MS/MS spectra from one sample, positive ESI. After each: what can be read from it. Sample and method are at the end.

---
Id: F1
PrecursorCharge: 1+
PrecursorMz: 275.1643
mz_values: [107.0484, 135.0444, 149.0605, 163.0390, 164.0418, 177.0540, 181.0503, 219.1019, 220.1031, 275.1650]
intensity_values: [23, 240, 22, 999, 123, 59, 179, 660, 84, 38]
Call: Likely formula C17H22O3 ([M+H]+, ion C17H23O3+). Confidence 0.93. tR 534 s.
Candidates for C17H22O3 [M+H]+, with the chance of each: Nervogenic acid, CC(C)=CCc1cc(C(=O)O)cc(CC=C(C)C)c1O 0.24; 3,4-dihydroxy-2,5-bis(3-methylbut-2-enyl)benzaldehyde, CC(C)=CCc1cc(C=O)c(CC=C(C)C)c(O)c1O 0.05; 2,4-dihydroxy-3,5-bis(3-methylbut-2-enyl)benzaldehyde, CC(C)=CCc1cc(C=O)c(O)c(CC=C(C)C)c1O (in silico) 0.04; none of these 0.67

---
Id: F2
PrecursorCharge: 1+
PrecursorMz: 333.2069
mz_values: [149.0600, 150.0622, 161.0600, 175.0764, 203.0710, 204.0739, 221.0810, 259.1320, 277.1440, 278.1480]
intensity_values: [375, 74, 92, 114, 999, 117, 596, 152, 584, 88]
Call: Likely formula C20H28O4 ([M+H]+, ion C20H29O4+). Confidence 0.91. tR 523 s.
Candidates for C20H28O4 [M+H]+, with the chance of each: 4-Deoxycohumulone, CC(C)=CCc1c(O)c(CC=C(C)C)c(O)c(C(=O)C(C)C)c1O 0.50; none of these 0.50

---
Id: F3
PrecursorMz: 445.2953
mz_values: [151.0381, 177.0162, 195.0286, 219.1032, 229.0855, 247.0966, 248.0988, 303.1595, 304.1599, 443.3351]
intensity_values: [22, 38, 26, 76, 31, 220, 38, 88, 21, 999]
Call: Not annotated. tR 487 s.

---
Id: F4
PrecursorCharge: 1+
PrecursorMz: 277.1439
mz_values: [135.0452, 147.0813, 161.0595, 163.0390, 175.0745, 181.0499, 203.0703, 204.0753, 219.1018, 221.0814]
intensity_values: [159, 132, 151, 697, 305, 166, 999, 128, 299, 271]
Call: Composition C16H21O4+; not identified further. Confidence 1.00. Possibly an in-source product of F2. tR 523 s.

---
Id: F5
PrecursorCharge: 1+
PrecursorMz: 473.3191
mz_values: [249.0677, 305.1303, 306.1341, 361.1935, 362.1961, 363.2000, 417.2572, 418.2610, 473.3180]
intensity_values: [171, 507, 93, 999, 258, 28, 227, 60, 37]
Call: Likely formula C29H45O3P ([M+H]+, ion C29H46O3P+). Confidence 0.94. tR 587 s.
Candidates for C29H45O3P [M+H]+, with the chance of each: CC(C)(C)c1ccc(OP(C)(=O)Oc2ccc(C(C)(C)C)cc2C(C)(C)C)c(C(C)(C)C)c1 0.25; bis(2,4-ditert-butylphenyl) methyl phosphite, COP(Oc1ccc(C(C)(C)C)cc1C(C)(C)C)Oc1ccc(C(C)(C)C)cc1C(C)(C)C 0.14; Cc1cc(C(C)(C)C)c(OP(O)Oc2ccc(C(C)(C)C)cc2C(C)(C)C)c(C(C)(C)C)c1 0.11; none of these 0.50

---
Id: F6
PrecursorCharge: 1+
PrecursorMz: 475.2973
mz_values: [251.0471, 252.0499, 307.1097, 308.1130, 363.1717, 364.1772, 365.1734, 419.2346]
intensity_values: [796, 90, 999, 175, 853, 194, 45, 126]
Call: Likely formula C28H43O4P ([M+H]+, ion C28H44O4P+). Likely class: Organic phosphoric acids and derivatives. Confidence 0.90. tR 500 s.
Candidates for C28H43O4P [M+H]+, with the chance of each: bis(2,4-ditert-butylphenyl) hydrogen phosphate, CC(C)(C)c1ccc(OP(=O)(O)Oc2ccc(C(C)(C)C)cc2C(C)(C)C)c(C(C)(C)C)c1 0.30; bis(2,6-ditert-butylphenyl) hydrogen phosphate, CC(C)(C)c1cccc(C(C)(C)C)c1OP(=O)(O)Oc1c(C(C)(C)C)cccc1C(C)(C)C 0.07; CC(C)(C)CC(C)(C)c1ccc(OP(=O)(O)Oc2ccc(C(C)(C)CC(C)(C)C)cc2)cc1 0.04; bis(3,5-ditert-butylphenyl) hydrogen phosphate, CC(C)(C)c1cc(OP(=O)(O)Oc2cc(C(C)(C)C)cc(C(C)(C)C)c2)cc(C(C)(C)C)c1 0.03; none of these 0.56

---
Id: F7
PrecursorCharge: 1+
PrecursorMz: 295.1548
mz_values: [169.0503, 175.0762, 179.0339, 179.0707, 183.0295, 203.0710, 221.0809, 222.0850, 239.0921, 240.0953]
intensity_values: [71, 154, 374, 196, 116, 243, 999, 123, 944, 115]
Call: Likely formula C16H22O5 ([M+H]+, ion C16H23O5+). Confidence 0.99. tR 475 s.

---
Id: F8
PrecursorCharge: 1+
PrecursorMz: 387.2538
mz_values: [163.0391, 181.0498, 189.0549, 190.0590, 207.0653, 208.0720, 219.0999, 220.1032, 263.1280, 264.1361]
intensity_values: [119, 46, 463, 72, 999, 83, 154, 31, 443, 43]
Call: Likely formula C24H34O4 ([M+H]+, ion C24H35O4+). Confidence 0.94. tR 503 s.

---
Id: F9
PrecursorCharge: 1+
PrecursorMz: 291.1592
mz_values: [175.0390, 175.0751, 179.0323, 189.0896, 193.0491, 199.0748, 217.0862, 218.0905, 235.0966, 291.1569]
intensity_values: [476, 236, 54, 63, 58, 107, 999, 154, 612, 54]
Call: Likely formula C17H22O4 ([M+H]+, ion C17H23O4+). Confidence 0.94. tR 534 s.

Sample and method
Source given for the study: food metagenome
MS platform: maXis
Study design: A survey of commercially available and homemade beverages (beer, wine, spirits, coffee, tea, milk, juices, soda, kombucha) profiled by untargeted LC-MS/MS for a global foodomics reference. Samples are different beverage types without designed replicates or interventions.
Beverage category: beer
Material: Ballast Point Russian Imperial Stout-9.8% ABV
Method: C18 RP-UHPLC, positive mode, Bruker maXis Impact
Extract: ethanol extraction
Project: GFOP beverage
Repository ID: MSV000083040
